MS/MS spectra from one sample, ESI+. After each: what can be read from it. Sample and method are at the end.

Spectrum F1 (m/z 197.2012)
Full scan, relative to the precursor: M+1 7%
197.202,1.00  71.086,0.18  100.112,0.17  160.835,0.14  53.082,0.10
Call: Composition C12H25N2+; not identified further. RT = 1.0 min.
Assigned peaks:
- 197.202 precursor
- 100.112 C6H14N+ (C6H11N lost)
- 71.086 C5H11+ (C7H14N2 lost)

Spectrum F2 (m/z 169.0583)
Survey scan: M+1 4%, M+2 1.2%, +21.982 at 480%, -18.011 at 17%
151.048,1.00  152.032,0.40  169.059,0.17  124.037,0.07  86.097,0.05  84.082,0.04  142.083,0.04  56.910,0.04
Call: Best structure, with high confidence: Glutamine, NC(=O)CCC(N)C(=O)O (C5H10N2O3, [M+Na]+). RT = 0.2 min.
Ranked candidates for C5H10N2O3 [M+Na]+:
- Glutamine, NC(=O)CCC(N)C(=O)O, p=0.93
- none of these, p=0.07
Assigned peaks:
- 169.059 precursor
- 152.032 C5H7NNaO3+ (NH3 lost)
- 151.048 C5H8N2NaO2+ (H2O lost)
- 124.037 C4H7NNaO2+ (CH3NO lost)

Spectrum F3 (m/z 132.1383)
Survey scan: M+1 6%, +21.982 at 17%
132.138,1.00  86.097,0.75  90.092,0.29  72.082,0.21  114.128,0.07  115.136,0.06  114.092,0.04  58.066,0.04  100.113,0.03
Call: Likely formula C7H17NO ([M+H]+, ion C7H18NO+). Class: Organonitrogen compounds. RT = 1.3 min.
Ranked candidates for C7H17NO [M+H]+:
- N-methyl-N-propylpropan-1-amine oxide, CCC[N+](C)([O-])CCC (in silico), p=0.13
- none of these, p=0.87
Assigned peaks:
- 132.138 precursor
- 114.128 C7H16N+ (H2O lost)
- 90.092 C4H12NO+ (C3H6 lost)
- 86.097 C5H12N+ (C2H6O lost)
- 72.082 C4H10N+ (C3H8O lost)
- 58.066 C3H8N+ (C4H10O lost)

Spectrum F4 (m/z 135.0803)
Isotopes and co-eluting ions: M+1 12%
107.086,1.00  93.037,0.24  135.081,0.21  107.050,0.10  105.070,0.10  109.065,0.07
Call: Composition C9H11O+; not identified further. Possibly formed in the source. RT = 0.8 min.
Assigned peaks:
- 135.081 precursor
- 109.065 C7H9O+ (C2H2 lost)
- 107.086 C8H11+ (CO lost)
- 107.050 C7H7O+ (C2H4 lost)
- 105.070 C8H9+ (CH2O lost)

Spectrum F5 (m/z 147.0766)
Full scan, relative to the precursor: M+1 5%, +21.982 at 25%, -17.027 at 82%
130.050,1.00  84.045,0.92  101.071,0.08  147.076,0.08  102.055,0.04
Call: Putatively Glutamine (C5H10N2O3, [M+H]+): N=C(O)CCC(N)C(=O)O A positional isomer or stereoisomer could give the same spectrum. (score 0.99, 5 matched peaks). RT = 0.2 min.
Assigned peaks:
- 147.076 precursor
- 130.050 C5H8NO3+ (NH3 lost)
- 102.055 C4H8NO2+ (CH3NO lost)
- 101.071 C4H9N2O+ (CH2O2 lost)
- 84.045 C4H6NO+ (CH5NO2 lost)

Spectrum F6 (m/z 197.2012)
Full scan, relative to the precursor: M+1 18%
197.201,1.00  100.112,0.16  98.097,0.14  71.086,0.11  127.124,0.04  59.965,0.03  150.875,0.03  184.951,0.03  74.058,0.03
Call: Composition C12H25N2+; not identified further. RT = 1.8 min.
Assigned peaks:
- 197.201 precursor
- 127.124 C7H15N2+ (C5H10 lost)
- 100.112 C6H14N+ (C6H11N lost)
- 98.097 C6H12N+ (C6H13N lost)
- 71.086 C5H11+ (C7H14N2 lost)

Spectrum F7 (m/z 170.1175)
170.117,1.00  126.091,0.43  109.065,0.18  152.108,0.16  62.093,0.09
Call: Composition C9H16NO2+; not identified further. RT = 1.4 min.
Assigned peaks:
- 170.117 precursor
- 152.108 C9H14NO+ (H2O lost)
- 126.091 C7H12NO+ (C2H4O lost)
- 109.065 C7H9O+ (C2H7NO lost)

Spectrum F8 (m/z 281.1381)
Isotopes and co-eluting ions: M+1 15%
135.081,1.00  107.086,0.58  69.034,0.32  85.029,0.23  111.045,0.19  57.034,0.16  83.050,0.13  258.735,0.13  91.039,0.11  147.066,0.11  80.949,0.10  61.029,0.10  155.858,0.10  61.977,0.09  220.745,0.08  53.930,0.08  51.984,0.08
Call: Composition C15H21O5+; not identified further. RT = 0.5 min.
Ranked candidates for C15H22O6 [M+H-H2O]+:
- Cc1ccc(C2OC(CO)C(O)C(C(O)CO)O2)cc1C, p=0.27
- Cc1ccc(C2OCC(O)C(C(O)C(O)CO)O2)cc1C, p=0.09
- Cc1ccc(C2OCC(O)C(C(O)C(O)CO)O2)c(C)c1, p=0.07
- none of these, p=0.57
Assigned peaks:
- 147.066 C6H11O4+ (C9H10O lost)
- 135.081 C9H11O+ (C6H10O4 lost)
- 111.045 C6H7O2+ (C9H14O3 lost)
- 107.086 C8H11+ (C7H10O5 lost)
- 91.039 C3H7O3+ (C12H14O2 lost)
- 85.029 C4H5O2+ (C11H16O3 lost)
- 83.050 C5H7O+ (C10H14O4 lost)
- 69.034 C4H5O+
- 61.029 C2H5O2+
- 57.034 C3H5O+

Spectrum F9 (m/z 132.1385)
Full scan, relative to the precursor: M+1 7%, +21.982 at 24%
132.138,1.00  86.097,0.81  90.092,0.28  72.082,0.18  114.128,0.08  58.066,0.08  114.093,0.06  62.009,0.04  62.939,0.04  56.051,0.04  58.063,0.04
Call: Likely formula C7H17NO ([M+H]+, ion C7H18NO+). Class: Organonitrogen compounds. RT = 0.1 min.
Ranked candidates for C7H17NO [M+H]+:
- N-methyl-N-propylpropan-1-amine oxide, CCC[N+](C)([O-])CCC (in silico), p=0.13
- none of these, p=0.87
Assigned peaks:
- 132.138 precursor
- 114.128 C7H16N+ (H2O lost)
- 90.092 C4H12NO+ (C3H6 lost)
- 86.097 C5H12N+ (C2H6O lost)
- 72.082 C4H10N+ (C3H8O lost)
- 58.066 C3H8N+ (C4H10O lost)

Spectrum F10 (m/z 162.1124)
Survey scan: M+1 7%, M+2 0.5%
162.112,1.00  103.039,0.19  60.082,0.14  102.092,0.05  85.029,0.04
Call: Composition C7H16NO3+; not identified further. RT = 0.2 min.
Assigned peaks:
- 162.112 precursor
- 103.039 C4H7O3+ (C3H9N lost)
- 102.092 C5H12NO+ (C2H4O2 lost)
- 85.029 C4H5O2+ (C3H11NO lost)
- 60.082 C3H10N+ (C4H6O3 lost)

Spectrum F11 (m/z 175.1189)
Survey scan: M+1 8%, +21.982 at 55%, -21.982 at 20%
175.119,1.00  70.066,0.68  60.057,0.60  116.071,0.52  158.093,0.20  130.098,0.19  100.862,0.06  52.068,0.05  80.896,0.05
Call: C6H14N4O2, seen as [M+H]+. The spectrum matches Arginine, N=C(N)NCCCC(N)C(=O)O (MSI level 2). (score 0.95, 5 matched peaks). RT = 0.5 min.
Assigned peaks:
- 175.119 precursor
- 158.093 C6H12N3O2+ (NH3 lost)
- 130.098 C5H12N3O+ (CH3NO lost)
- 116.071 C5H10NO2+ (CH5N3 lost)
- 70.066 C4H8N+ (C2H7N3O2 lost)

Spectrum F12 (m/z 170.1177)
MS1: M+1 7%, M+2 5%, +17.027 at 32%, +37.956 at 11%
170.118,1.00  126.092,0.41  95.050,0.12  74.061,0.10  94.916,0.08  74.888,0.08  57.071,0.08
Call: Composition C9H16NO2+; not identified further. RT = 0.1 min.
Assigned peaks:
- 170.118 precursor
- 126.092 C7H12NO+ (C2H4O lost)
- 95.050 C6H7O+ (C3H9NO lost)
- 74.061 C3H8NO+ (C6H8O lost)
- 57.071 C4H9+ (C5H7NO2 lost)

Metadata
Organism or sample type: Homo sapiens
Acquired on: Thermo Scientific Q Exactive Orbitrap
This injection: method: lipidomics positive mode; clinical group: secondary progressive multiple sclerosis; treatment: intracerebroventricular transplantation of allogeneic neural stem cells; material: cerebrospinal fluid; time: run-in end (before transplantation); time group: REND
Title: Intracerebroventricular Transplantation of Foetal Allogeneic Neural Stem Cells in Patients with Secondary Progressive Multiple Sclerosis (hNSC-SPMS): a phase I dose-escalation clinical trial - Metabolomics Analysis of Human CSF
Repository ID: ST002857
